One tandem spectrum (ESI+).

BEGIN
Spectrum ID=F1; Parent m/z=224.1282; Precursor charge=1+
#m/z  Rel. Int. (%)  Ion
91.0539  1
93.0699  7  C7H9+
105.0332  5  C7H5O+
121.0647  10  C8H9O+
147.0438  1  C9H7O2+
165.0543  28  C9H9O3+
166.9567  1
184.8889  5
196.9660  1
224.1275  100  precursor
END
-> The ion is C12H18NO3+. It comes off at 65 s.

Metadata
Sample origin: Homo sapiens
MS platform: LTQ Orbitrap Velos
Study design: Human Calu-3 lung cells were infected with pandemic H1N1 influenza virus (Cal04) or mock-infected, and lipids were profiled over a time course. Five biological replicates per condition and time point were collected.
Strain: Calu-3
Material: cultured lung cells, lipid extract
Method: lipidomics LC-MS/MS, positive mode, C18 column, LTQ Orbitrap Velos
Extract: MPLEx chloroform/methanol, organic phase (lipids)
Treatment: pandemic H1N1 influenza virus (Cal04)
Time: 24 h
Project: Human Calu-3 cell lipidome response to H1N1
Keywords: omics, lipidomics, H7N9
Repository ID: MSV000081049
